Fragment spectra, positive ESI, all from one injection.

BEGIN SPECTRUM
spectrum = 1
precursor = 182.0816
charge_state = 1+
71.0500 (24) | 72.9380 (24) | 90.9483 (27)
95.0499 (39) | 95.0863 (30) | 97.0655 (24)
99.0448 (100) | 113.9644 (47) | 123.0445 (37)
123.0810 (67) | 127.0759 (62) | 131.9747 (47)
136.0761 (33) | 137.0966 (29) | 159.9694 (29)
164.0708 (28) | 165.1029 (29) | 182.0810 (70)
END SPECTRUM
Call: Composition C9H12NO3+; not identified further. Confidence 0.99. It comes off at 8.0 min.
Peak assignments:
71.0500: C4H7O+ (loss of C5H5NO2)
95.0499: C6H7O+ (loss of C3H5NO2)
95.0863: C7H11+ (loss of C2HNO3)
97.0655: C6H9O+ (loss of C3H3NO2)
99.0448: C5H7O2+ (loss of C4H5NO)
123.0445: C7H7O2+ (loss of C2H5NO)
123.0810: C8H11O+ (loss of CHNO2)
127.0759: C7H11O2+ (loss of C2HNO)
136.0761: C8H10NO+ (loss of CH2O2)
164.0708: C9H10NO2+ (loss of H2O)
182.0810: precursor

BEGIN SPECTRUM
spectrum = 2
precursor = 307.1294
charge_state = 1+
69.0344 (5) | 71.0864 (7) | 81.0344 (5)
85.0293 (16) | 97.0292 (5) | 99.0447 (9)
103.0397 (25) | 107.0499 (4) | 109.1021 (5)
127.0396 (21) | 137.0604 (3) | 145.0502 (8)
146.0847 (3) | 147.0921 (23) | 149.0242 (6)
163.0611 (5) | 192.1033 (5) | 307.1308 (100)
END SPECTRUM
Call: Ion formula probably C15H19N2O5+. Confidence 0.79. It comes off at 8.1 min.
Peak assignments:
69.0344: C4H5O+
71.0864: C5H11+
81.0344: C5H5O+
85.0293: C4H5O2+
97.0292: C5H5O2+
99.0447: C5H7O2+
103.0397: C4H7O3+
107.0499: C7H7O+
109.1021: C8H13+ (loss of C7H6N2O5)
127.0396: C6H7O3+ (loss of C9H12N2O2)
137.0604: C8H9O2+ (loss of C7H10N2O3)
145.0502: C6H9O4+ (loss of C9H10N2O)
146.0847: C9H10N2+•
147.0921: C9H11N2+ (loss of C6H8O5)
149.0242: C8H5O3+ (loss of C7H14N2O2)
163.0611: C6H11O5+ (loss of C9H8N2)
192.1033: C11H14NO2+ (loss of C4H5NO3)
307.1308: precursor

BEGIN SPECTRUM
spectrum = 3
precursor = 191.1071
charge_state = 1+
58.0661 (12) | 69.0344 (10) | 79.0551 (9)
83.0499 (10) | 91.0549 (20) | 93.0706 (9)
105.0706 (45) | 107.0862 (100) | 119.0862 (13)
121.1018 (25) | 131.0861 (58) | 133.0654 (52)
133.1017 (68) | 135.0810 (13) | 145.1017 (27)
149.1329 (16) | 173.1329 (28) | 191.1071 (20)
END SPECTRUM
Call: Composition C12H15O2+; not identified further. Confidence 1.00. It comes off at 8.1 min.
Peak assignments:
69.0344: C4H5O+ (loss of C8H10O)
79.0551: C6H7+ (loss of C6H8O2)
83.0499: C5H7O+ (loss of C7H8O)
91.0549: C7H7+ (loss of C5H8O2)
93.0706: C7H9+ (loss of C5H6O2)
105.0706: C8H9+ (loss of C4H6O2)
107.0862: C8H11+ (loss of C4H4O2)
119.0862: C9H11+ (loss of C3H4O2)
121.1018: C9H13+ (loss of C3H2O2)
131.0861: C10H11+ (loss of C2H4O2)
133.0654: C9H9O+ (loss of C3H6O)
133.1017: C10H13+ (loss of C2H2O2)
135.0810: C9H11O+ (loss of C3H4O)
145.1017: C11H13+ (loss of CH2O2)
191.1071: precursor

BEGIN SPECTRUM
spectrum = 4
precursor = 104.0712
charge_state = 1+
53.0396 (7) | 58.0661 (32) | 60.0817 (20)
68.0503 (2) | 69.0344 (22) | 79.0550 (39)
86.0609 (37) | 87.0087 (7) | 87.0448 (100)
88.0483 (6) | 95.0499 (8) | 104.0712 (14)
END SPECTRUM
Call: Likely formula C4H9NO2 ([M+H]+, ion C4H10NO2+). Confidence 0.99. It comes off at 8.1 min.
Peak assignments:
58.0661: C3H8N+ (loss of CH2O2)
60.0817: C3H10N+ (loss of CO2)
69.0344: C4H5O+ (loss of H2O + NH3)
86.0609: C4H8NO+ (loss of H2O)
87.0448: C4H7O2+ (loss of NH3)
104.0712: precursor
Chance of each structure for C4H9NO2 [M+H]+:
0.13 gamma-Aminobutyric acid, NCCCC(=O)O
0.87 something else

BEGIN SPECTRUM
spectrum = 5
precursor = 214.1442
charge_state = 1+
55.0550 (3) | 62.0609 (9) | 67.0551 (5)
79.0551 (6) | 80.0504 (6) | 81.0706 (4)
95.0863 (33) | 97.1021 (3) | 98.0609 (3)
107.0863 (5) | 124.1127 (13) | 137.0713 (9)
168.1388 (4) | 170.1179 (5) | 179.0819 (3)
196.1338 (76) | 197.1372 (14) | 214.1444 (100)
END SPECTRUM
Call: Composition C11H20NO3+; not identified further. Confidence 0.97. It comes off at 8.1 min.
Peak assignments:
62.0609: C2H8NO+ (loss of C9H12O2)
67.0551: C5H7+ (loss of C6H13NO3)
79.0551: C6H7+ (loss of C5H13NO3)
80.0504: C5H6N+ (loss of C6H14O3)
81.0706: C6H9+ (loss of C5H11NO3)
95.0863: C7H11+ (loss of C4H9NO3)
107.0863: C8H11+ (loss of C3H9NO3)
124.1127: C8H14N+ (loss of C3H6O3)
168.1388: C10H18NO+ (loss of CH2O2)
170.1179: C9H16NO2+ (loss of C2H4O)
196.1338: C11H18NO2+ (loss of H2O)
214.1444: precursor

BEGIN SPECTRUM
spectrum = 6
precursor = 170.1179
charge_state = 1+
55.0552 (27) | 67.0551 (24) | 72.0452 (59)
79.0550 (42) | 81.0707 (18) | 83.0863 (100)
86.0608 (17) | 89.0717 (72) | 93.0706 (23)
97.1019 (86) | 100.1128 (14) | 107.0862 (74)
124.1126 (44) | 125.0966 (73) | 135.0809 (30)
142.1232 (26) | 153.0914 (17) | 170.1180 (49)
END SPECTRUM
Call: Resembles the [M+H-H2O]+ spectrum of Azelaic acid (O=C(O)CCCCCCCC(=O)O, m/z 171.1016); the precursor differs by +HN -O. Ion formula C9H16NO2+. Treat the relationship as a lead only. It comes off at 8.1 min.
Peak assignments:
55.0552: C4H7+ (loss of C5H9NO2)
67.0551: C5H7+ (loss of C4H9NO2)
72.0452: C3H6NO+ (loss of C6H10O)
79.0550: C6H7+ (loss of C3H9NO2)
81.0707: C6H9+ (loss of C3H7NO2)
83.0863: C6H11+ (loss of C3H5NO2)
93.0706: C7H9+ (loss of C2H7NO2)
97.1019: C7H13+ (loss of C2H3NO2)
100.1128: C6H14N+ (loss of C3H2O2)
107.0862: C8H11+ (loss of CH5NO2)
124.1126: C8H14N+ (loss of CH2O2)
125.0966: C8H13O+ (loss of CH3NO)
135.0809: C9H11O+ (loss of H2O + NH3)
153.0914: C9H13O2+ (loss of NH3)
170.1180: precursor

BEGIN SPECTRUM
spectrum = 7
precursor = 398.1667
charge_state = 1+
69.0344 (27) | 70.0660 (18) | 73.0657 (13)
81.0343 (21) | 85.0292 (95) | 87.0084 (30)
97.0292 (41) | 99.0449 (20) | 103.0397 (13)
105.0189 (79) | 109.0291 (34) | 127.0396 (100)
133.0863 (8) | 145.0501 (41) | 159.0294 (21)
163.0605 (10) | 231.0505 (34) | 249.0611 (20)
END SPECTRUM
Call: Likely formula C15H24O11 ([M+NH4]+, ion C15H28NO11+). Confidence 0.97. It comes off at 8.1 min.
Peak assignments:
69.0344: C4H5O+
73.0657: C4H9O+
81.0343: C5H5O+
85.0292: C4H5O2+
87.0084: C3H3O3+
97.0292: C5H5O2+
99.0449: C5H7O2+
103.0397: C4H7O3+
105.0189: C3H5O4+
109.0291: C6H5O2+
127.0396: C6H7O3+
133.0863: C6H13O3+
145.0501: C6H9O4+
159.0294: C6H7O5+
163.0605: C6H11O5+
249.0611: C9H13O8+ (loss of C6H15NO3)

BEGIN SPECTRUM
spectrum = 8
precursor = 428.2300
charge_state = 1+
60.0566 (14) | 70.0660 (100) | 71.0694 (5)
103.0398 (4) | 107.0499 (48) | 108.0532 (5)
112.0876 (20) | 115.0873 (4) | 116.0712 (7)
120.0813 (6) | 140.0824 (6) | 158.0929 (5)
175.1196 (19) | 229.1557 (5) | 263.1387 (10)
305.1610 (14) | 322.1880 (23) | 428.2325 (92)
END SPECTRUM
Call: Likely formula C22H29N5O4 ([M+H]+, ion C22H30N5O4+). Class: Carboxylic acids and derivatives. Confidence 0.95. It comes off at 8.1 min.
Peak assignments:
70.0660: C4H8N+
103.0398: C4H7O3+
107.0499: C7H7O+
112.0876: C5H10N3+
115.0873: C5H11N2O+
116.0712: C5H10NO2+
120.0813: C8H10N+
140.0824: C6H10N3O+
158.0929: C6H12N3O2+
175.1196: C6H15N4O2+
229.1557: C11H21N2O3+ (loss of C11H9N3O)
428.2325: precursor

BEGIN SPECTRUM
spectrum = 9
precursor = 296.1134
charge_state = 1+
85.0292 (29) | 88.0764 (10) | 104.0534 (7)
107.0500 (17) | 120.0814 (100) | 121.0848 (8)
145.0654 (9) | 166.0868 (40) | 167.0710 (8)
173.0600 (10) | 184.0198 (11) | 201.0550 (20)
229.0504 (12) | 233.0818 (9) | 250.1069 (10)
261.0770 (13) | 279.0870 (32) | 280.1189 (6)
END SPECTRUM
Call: Likely formula C14H17NO6 ([M+H]+, ion C14H18NO6+). Class: Carboxylic acids and derivatives. Confidence 0.98. It comes off at 8.1 min.
Peak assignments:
85.0292: C4H5O2+
88.0764: C4H10NO+
107.0500: C7H7O+ (loss of C7H11NO5)
120.0814: C8H10N+ (loss of C6H8O6)
145.0654: C10H9O+ (loss of C4H9NO5)
166.0868: C9H12NO2+ (loss of C5H6O4)
167.0710: C9H11O3+ (loss of C5H7NO3)
173.0600: C11H9O2+ (loss of C3H9NO4)
201.0550: C12H9O3+ (loss of C2H9NO3)
229.0504: C13H9O4+ (loss of CH9NO2)
233.0818: C13H13O4+ (loss of CH5NO2)
261.0770: C14H13O5+ (loss of H2O + NH3)
279.0870: C14H15O6+ (loss of NH3)

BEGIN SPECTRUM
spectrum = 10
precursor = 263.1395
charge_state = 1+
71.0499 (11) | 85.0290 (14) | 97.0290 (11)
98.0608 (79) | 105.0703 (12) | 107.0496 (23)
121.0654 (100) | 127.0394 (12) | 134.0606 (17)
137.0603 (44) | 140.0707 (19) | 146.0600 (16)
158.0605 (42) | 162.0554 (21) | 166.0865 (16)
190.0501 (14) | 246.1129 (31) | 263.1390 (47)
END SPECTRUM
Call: Composition C14H19N2O3+; not identified further. Confidence 0.98. It comes off at 8.1 min.
Peak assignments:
71.0499: C4H7O+ (loss of C10H12N2O2)
85.0290: C4H5O2+ (loss of C10H14N2O)
97.0290: C5H5O2+ (loss of C9H14N2O)
98.0608: C5H8NO+ (loss of C9H11NO2)
105.0703: C8H9+ (loss of C6H10N2O3)
107.0496: C7H7O+ (loss of C7H12N2O2)
121.0654: C8H9O+ (loss of C6H10N2O2)
127.0394: C6H7O3+ (loss of C8H12N2)
134.0606: C8H8NO+ (loss of C6H11NO2)
137.0603: C8H9O2+ (loss of C6H10N2O)
140.0707: C7H10NO2+ (loss of C7H9NO)
146.0600: C9H8NO+ (loss of C5H11NO2)
158.0605: C10H8NO+ (loss of C4H11NO2)
162.0554: C9H8NO2+ (loss of C5H11NO)
166.0865: C9H12NO2+ (loss of C5H7NO)
190.0501: C10H8NO3+ (loss of C4H11N)
246.1129: C14H16NO3+ (loss of NH3)
263.1390: precursor

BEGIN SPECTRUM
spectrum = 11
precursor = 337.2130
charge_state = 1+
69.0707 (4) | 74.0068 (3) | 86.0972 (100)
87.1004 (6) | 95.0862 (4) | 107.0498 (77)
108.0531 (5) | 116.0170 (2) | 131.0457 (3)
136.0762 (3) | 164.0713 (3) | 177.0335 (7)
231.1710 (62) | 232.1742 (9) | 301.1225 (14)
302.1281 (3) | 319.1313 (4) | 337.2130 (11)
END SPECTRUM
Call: Likely formula C18H28N2O4 ([M+H]+, ion C18H29N2O4+). Class: Carboxylic acids and derivatives. Confidence 0.98. It comes off at 8.1 min.
Peak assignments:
69.0707: C5H9+
86.0972: C5H12N+
107.0498: C7H7O+
231.1710: C11H23N2O3+ (loss of C7H6O)
337.2130: precursor

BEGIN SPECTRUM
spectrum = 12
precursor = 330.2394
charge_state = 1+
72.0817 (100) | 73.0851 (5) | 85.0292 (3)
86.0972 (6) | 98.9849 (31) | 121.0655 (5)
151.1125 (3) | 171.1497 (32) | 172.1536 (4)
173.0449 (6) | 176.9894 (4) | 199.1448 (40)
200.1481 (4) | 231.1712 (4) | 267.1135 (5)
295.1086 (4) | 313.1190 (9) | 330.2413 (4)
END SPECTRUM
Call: Likely formula C16H31N3O4 ([M+H]+, ion C16H32N3O4+). Confidence 0.99. It comes off at 8.1 min.
Peak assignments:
72.0817: C4H10N+
86.0972: C5H12N+
121.0655: C8H9O+
171.1497: C9H19N2O+ (loss of C7H13NO3)
199.1448: C10H19N2O2+ (loss of C6H13NO2)
231.1712: C11H23N2O3+ (loss of C5H9NO)
330.2413: precursor
Chance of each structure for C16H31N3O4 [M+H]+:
0.09 Val-Val-Leu, CC(C)CC(NC(=O)C(NC(=O)C(N)C(C)C)C(C)C)C(=O)O
0.08 Val-Val-Ile, CCC(C)C(NC(=O)C(NC(=O)C(N)C(C)C)C(C)C)C(=O)O
0.83 something else

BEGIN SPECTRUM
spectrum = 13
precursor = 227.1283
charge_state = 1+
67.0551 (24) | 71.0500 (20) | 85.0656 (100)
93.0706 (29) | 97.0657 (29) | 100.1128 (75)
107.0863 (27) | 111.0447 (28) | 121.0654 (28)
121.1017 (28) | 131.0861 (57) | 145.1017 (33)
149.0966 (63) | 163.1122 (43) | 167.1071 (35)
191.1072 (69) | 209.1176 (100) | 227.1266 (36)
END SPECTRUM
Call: Composition C12H19O4+; not identified further. Confidence 1.00. It comes off at 8.2 min.
Peak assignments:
67.0551: C5H7+ (loss of C7H12O4)
71.0500: C4H7O+ (loss of C8H12O3)
85.0656: C5H9O+ (loss of C7H10O3)
93.0706: C7H9+ (loss of C5H10O4)
97.0657: C6H9O+ (loss of C6H10O3)
107.0863: C8H11+ (loss of C4H8O4)
111.0447: C6H7O2+ (loss of C6H12O2)
121.0654: C8H9O+ (loss of C4H10O3)
121.1017: C9H13+ (loss of C3H6O4)
131.0861: C10H11+ (loss of C2H8O4)
145.1017: C11H13+ (loss of CH6O4)
149.0966: C10H13O+ (loss of C2H6O3)
163.1122: C11H15O+ (loss of CH2O2 + H2O)
167.1071: C10H15O2+ (loss of C2H4O2)
191.1072: C12H15O2+ (loss of 2 H2O)
209.1176: C12H17O3+ (loss of H2O)
227.1266: precursor

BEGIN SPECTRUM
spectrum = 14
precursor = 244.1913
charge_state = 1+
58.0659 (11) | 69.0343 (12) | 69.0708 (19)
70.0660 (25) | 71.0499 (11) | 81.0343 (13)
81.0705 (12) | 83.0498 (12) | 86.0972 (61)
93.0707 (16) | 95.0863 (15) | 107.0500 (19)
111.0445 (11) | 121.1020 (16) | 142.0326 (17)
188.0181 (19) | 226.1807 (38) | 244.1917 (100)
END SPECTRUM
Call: Composition C13H26NO3+; not identified further. Confidence 0.99. It comes off at 8.2 min.
Peak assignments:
58.0659: C3H8N+ (loss of C10H18O3)
69.0343: C4H5O+ (loss of C9H21NO2)
69.0708: C5H9+ (loss of C8H17NO3)
70.0660: C4H8N+ (loss of C9H18O3)
71.0499: C4H7O+ (loss of C9H19NO2)
81.0343: C5H5O+ (loss of C8H21NO2)
81.0705: C6H9+ (loss of C7H17NO3)
83.0498: C5H7O+ (loss of C8H19NO2)
86.0972: C5H12N+ (loss of C8H14O3)
93.0707: C7H9+ (loss of C6H17NO3)
95.0863: C7H11+ (loss of C6H15NO3)
107.0500: C7H7O+ (loss of C6H19NO2)
111.0445: C6H7O2+ (loss of C7H19NO)
121.1020: C9H13+ (loss of C4H13NO3)
226.1807: C13H24NO2+ (loss of H2O)
244.1917: precursor

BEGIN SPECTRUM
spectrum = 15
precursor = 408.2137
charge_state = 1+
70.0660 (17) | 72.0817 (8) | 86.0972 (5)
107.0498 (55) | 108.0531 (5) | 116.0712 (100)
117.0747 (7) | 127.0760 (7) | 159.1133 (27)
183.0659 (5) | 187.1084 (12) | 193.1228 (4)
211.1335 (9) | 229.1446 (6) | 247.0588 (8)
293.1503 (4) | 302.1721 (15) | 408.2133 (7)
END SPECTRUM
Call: Likely formula C20H29N3O6 ([M+H]+, ion C20H30N3O6+). Class: Carboxylic acids and derivatives. Confidence 0.94. It comes off at 8.2 min.
Peak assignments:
70.0660: C4H8N+
72.0817: C4H10N+
86.0972: C5H12N+
107.0498: C7H7O+
116.0712: C5H10NO2+
127.0760: C7H11O2+
159.1133: C7H15N2O2+
183.0659: C9H11O4+
187.1084: C8H15N2O3+
211.1335: C12H19O3+ (loss of C8H11N3O3)
229.1446: C12H21O4+ (loss of C8H9N3O2)
293.1503: C15H21N2O4+ (loss of C5H9NO2)
302.1721: C13H24N3O5+ (loss of C7H6O)
408.2133: precursor

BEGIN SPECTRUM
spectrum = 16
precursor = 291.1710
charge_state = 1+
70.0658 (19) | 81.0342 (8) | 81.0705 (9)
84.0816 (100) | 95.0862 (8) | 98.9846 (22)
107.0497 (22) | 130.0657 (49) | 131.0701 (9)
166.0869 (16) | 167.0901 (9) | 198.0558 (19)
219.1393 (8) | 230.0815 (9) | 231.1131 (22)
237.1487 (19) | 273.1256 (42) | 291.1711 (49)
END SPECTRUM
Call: Composition C16H23N2O3+; not identified further. Confidence 0.94. It comes off at 8.2 min.
Peak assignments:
70.0658: C4H8N+
81.0342: C5H5O+
81.0705: C6H9+
84.0816: C5H10N+
95.0862: C7H11+ (loss of C9H12N2O3)
107.0497: C7H7O+ (loss of C9H16N2O2)
130.0657: C9H8N+ (loss of C7H15NO3)
166.0869: C9H12NO2+ (loss of C7H11NO)
219.1393: C14H19O2+ (loss of C2H4N2O)
231.1131: C13H15N2O2+ (loss of C3H8O)
291.1711: precursor

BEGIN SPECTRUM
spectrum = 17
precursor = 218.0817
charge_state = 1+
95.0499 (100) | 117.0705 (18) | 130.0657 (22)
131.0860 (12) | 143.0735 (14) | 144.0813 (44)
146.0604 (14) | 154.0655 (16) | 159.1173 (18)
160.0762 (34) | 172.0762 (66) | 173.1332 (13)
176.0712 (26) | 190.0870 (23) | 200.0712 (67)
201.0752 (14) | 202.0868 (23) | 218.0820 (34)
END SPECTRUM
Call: Composition C12H12NO3+; not identified further. Confidence 0.99. It comes off at 8.2 min.
Peak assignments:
95.0499: C6H7O+ (loss of C6H5NO2)
117.0705: C9H9+ (loss of C3H3NO3)
130.0657: C9H8N+ (loss of C3H4O3)
131.0860: C10H11+ (loss of C2HNO3)
143.0735: C10H9N+•
144.0813: C10H10N+ (loss of C2H2O3)
146.0604: C9H8NO+ (loss of C3H4O2)
154.0655: C11H8N+ (loss of CH2O2 + H2O)
160.0762: C10H10NO+ (loss of C2H2O2)
172.0762: C11H10NO+ (loss of CH2O2)
176.0712: C10H10NO2+ (loss of C2H2O)
190.0870: C11H12NO2+ (loss of CO)
200.0712: C12H10NO2+ (loss of H2O)
218.0820: precursor

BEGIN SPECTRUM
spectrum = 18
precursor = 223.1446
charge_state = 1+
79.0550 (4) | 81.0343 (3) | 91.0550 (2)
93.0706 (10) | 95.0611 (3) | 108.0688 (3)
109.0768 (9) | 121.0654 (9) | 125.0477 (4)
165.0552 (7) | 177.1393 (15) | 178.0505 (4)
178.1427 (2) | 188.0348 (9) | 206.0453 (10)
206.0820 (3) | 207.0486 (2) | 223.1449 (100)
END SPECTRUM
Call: Composition C12H19N2O2+; not identified further. Confidence 0.98. It comes off at 8.2 min.
Peak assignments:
79.0550: C6H7+ (loss of C6H12N2O2)
81.0343: C5H5O+ (loss of C7H14N2O)
91.0550: C7H7+ (loss of C5H12N2O2)
93.0706: C7H9+ (loss of C5H10N2O2)
95.0611: C5H7N2+ (loss of C7H12O2)
108.0688: C6H8N2+•
109.0768: C6H9N2+ (loss of C6H10O2)
121.0654: C8H9O+ (loss of C4H10N2O)
125.0477: C6H7NO2+•
177.1393: C11H17N2+ (loss of CH2O2)
223.1449: precursor

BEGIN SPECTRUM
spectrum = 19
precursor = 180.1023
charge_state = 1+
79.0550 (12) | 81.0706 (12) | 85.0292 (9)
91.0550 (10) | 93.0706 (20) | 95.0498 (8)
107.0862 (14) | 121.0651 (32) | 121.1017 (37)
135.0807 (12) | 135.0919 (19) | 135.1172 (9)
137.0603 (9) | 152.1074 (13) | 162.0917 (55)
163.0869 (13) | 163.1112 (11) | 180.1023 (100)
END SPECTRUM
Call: Composition C10H14NO2+; not identified further. Confidence 0.99. It comes off at 8.2 min.
Peak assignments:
79.0550: C6H7+ (loss of C4H7NO2)
81.0706: C6H9+ (loss of C4H5NO2)
85.0292: C4H5O2+ (loss of C6H9N)
91.0550: C7H7+ (loss of C3H7NO2)
93.0706: C7H9+ (loss of C3H5NO2)
95.0498: C6H7O+ (loss of C4H7NO)
107.0862: C8H11+ (loss of C2H3NO2)
121.0651: C8H9O+ (loss of C2H5NO)
121.1017: C9H13+ (loss of CHNO2)
135.0807: C9H11O+ (loss of CH3NO)
137.0603: C8H9O2+ (loss of C2H5N)
152.1074: C9H14NO+ (loss of CO)
162.0917: C10H12NO+ (loss of H2O)
180.1023: precursor

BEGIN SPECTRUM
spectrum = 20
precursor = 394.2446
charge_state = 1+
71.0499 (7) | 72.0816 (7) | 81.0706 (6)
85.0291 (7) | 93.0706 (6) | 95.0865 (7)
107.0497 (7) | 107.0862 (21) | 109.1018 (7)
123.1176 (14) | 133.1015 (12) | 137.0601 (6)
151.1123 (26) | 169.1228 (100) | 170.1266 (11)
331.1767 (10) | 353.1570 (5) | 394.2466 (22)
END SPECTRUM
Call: Likely formula C18H32O8 ([M+NH4]+, ion C18H36NO8+). Confidence 0.94. It comes off at 8.2 min.
Peak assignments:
71.0499: C4H7O+
81.0706: C6H9+
85.0291: C4H5O2+
93.0706: C7H9+
95.0865: C7H11+
107.0497: C7H7O+
107.0862: C8H11+
109.1018: C8H13+
123.1176: C9H15+
133.1015: C10H13+
137.0601: C8H9O2+
151.1123: C10H15O+
169.1228: C10H17O2+
331.1767: C16H27O7+ (loss of C2H9NO)
394.2466: precursor

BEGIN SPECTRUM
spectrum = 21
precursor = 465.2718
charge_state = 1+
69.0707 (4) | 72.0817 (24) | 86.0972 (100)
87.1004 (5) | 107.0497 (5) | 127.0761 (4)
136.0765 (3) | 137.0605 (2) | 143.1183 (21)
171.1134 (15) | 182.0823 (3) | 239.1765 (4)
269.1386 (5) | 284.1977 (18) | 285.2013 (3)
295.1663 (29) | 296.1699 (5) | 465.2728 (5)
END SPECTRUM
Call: Likely formula C23H36N4O6 ([M+H]+, ion C23H37N4O6+). Class: Polypeptides. Confidence 0.98. It comes off at 8.2 min.
Peak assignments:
72.0817: C4H10N+
86.0972: C5H12N+
107.0497: C7H7O+
143.1183: C7H15N2O+
171.1134: C8H15N2O2+
239.1765: C13H23N2O2+
284.1977: C14H26N3O3+ (loss of C9H11NO3)
295.1663: C15H23N2O4+ (loss of C8H14N2O2)
465.2728: precursor

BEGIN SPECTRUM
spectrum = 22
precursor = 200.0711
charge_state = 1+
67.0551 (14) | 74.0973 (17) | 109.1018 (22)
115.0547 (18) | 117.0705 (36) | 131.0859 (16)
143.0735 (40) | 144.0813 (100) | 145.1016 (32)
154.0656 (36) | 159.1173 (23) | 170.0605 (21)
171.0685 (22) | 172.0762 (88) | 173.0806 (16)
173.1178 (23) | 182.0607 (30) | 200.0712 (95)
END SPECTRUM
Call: Composition C12H10NO2+; not identified further. Confidence 0.99. It comes off at 8.2 min.
Peak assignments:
115.0547: C9H7+ (loss of C3H3NO2)
117.0705: C9H9+ (loss of C3HNO2)
143.0735: C10H9N+•
144.0813: C10H10N+ (loss of C2O2)
154.0656: C11H8N+ (loss of CH2O2)
170.0605: C11H8NO+ (loss of CH2O)
171.0685: C11H9NO+•
172.0762: C11H10NO+ (loss of CO)
182.0607: C12H8NO+ (loss of H2O)
200.0712: precursor

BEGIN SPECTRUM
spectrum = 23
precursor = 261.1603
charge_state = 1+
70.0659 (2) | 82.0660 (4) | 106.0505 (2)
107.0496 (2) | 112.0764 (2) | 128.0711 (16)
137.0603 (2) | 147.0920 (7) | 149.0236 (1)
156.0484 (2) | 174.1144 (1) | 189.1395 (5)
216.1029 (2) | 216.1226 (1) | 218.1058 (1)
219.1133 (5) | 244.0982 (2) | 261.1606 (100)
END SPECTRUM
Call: Composition C15H21N2O2+; not identified further. Confidence 0.97. It comes off at 8.2 min.
Peak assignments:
70.0659: C4H8N+ (loss of C11H13NO2)
82.0660: C5H8N+ (loss of C10H13NO2)
107.0496: C7H7O+ (loss of C8H14N2O)
112.0764: C6H10NO+ (loss of C9H11NO)
128.0711: C6H10NO2+ (loss of C9H11N)
137.0603: C8H9O2+ (loss of C7H12N2)
147.0920: C9H11N2+ (loss of C6H10O2)
189.1395: C12H17N2+ (loss of C3H4O2)
216.1029: C13H14NO2+ (loss of C2H7N)
219.1133: C12H15N2O2+ (loss of C3H6)
261.1606: precursor

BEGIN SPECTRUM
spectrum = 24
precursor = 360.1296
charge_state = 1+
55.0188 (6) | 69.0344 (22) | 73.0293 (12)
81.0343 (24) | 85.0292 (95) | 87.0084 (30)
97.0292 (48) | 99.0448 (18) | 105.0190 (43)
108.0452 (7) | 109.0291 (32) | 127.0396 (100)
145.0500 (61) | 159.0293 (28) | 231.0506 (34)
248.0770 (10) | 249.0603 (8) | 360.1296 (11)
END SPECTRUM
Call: Composition C15H22NO9+; not identified further. Confidence 1.00. It comes off at 8.2 min.
Peak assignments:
55.0188: C3H3O+
69.0344: C4H5O+
73.0293: C3H5O2+
81.0343: C5H5O+
85.0292: C4H5O2+
87.0084: C3H3O3+
97.0292: C5H5O2+
99.0448: C5H7O2+
105.0190: C3H5O4+
109.0291: C6H5O2+
127.0396: C6H7O3+
145.0500: C6H9O4+
159.0293: C6H7O5+
231.0506: C9H11O7+ (loss of C6H11NO2)
248.0770: C9H14NO7+ (loss of C6H8O2)
360.1296: precursor

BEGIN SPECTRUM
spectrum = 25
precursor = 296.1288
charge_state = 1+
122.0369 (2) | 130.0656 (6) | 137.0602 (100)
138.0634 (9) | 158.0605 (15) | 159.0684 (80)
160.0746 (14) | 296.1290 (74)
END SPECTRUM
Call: Likely formula C18H17NO3 ([M+H]+, ion C18H18NO3+). Confidence 0.99. It comes off at 8.2 min.
Peak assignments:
130.0656: C9H8N+ (loss of C9H10O3)
137.0602: C8H9O2+ (loss of C10H9NO)
158.0605: C10H8NO+ (loss of C8H10O2)
159.0684: C10H9NO+•
296.1290: precursor

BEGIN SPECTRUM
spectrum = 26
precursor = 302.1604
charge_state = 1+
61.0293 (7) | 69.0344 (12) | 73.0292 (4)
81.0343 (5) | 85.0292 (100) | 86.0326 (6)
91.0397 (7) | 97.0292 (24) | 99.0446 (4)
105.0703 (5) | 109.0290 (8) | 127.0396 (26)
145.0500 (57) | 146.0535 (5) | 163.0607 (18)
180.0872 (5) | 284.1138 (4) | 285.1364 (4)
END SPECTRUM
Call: [M+NH4]+ of Phenylethyl 2-Glucoside (C14H20O6); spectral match. OCC1OC(OCCc2ccccc2)C(O)C(O)C1O A positional isomer or stereoisomer could give the same spectrum. Class: Organic oxygen compounds / Organooxygen compounds. It comes off at 8.2 min.
Peak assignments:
61.0293: C2H5O2+
69.0344: C4H5O+
73.0292: C3H5O2+
81.0343: C5H5O+
85.0292: C4H5O2+
91.0397: C3H7O3+
97.0292: C5H5O2+
99.0446: C5H7O2+
105.0703: C8H9+ (loss of C6H15NO6)
109.0290: C6H5O2+ (loss of C8H19NO4)
127.0396: C6H7O3+ (loss of C8H17NO3)
145.0500: C6H9O4+ (loss of C8H15NO2)
163.0607: C6H11O5+ (loss of C8H13NO)
180.0872: C6H14NO5+ (loss of C8H10O)

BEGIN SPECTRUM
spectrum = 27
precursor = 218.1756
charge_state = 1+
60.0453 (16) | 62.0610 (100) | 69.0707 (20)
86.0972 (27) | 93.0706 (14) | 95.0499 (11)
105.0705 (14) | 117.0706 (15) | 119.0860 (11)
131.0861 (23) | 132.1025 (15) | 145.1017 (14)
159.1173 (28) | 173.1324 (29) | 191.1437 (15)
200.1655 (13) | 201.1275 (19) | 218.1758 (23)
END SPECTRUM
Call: Likely formula C11H23NO3 ([M+H]+, ion C11H24NO3+). Confidence 0.95. It comes off at 8.2 min.
Peak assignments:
60.0453: C2H6NO+ (loss of C9H18O2)
62.0610: C2H8NO+ (loss of C9H16O2)
69.0707: C5H9+ (loss of C6H15NO3)
86.0972: C5H12N+ (loss of C6H12O3)
93.0706: C7H9+ (loss of C4H15NO3)
95.0499: C6H7O+ (loss of C5H17NO2)
105.0705: C8H9+ (loss of C3H15NO3)
117.0706: C9H9+ (loss of C2H15NO3)
119.0860: C9H11+ (loss of C2H13NO3)
132.1025: C6H14NO2+ (loss of C5H10O)
200.1655: C11H22NO2+ (loss of H2O)
218.1758: precursor

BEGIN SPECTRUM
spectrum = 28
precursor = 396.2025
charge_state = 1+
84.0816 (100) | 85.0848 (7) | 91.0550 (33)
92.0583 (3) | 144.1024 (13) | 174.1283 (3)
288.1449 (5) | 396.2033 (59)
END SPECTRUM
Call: Ion formula probably C20H30NO7+. Confidence 0.72. It comes off at 8.2 min.
Peak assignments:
84.0816: C5H10N+
91.0550: C7H7+
144.1024: C7H14NO2+
288.1449: C13H22NO6+ (loss of C7H8O)
396.2033: precursor

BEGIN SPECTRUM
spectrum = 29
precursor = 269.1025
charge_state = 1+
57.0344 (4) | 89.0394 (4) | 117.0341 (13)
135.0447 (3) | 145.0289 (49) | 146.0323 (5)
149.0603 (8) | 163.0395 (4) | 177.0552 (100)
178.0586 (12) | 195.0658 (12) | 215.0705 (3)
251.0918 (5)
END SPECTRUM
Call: Likely formula C13H16O6 ([M+H]+, ion C13H17O6+). Class: Cinnamic acids and derivatives. Confidence 0.95. It comes off at 8.3 min.
Peak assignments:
89.0394: C7H5+ (loss of C6H12O6)
117.0341: C8H5O+ (loss of C5H12O5)
145.0289: C9H5O2+ (loss of C4H12O4)
149.0603: C9H9O2+ (loss of C4H8O4)
177.0552: C10H9O3+ (loss of C3H8O3)
195.0658: C10H11O4+ (loss of C3H6O2)
251.0918: C13H15O5+ (loss of H2O)
Chance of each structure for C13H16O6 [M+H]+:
0.14 COc1cc(C=CC(=O)O)ccc1OCC(O)CO
0.86 something else

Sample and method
Species: Cyrtopodium glutiniferum
Acquired on: Q Exactive Plus
Preparation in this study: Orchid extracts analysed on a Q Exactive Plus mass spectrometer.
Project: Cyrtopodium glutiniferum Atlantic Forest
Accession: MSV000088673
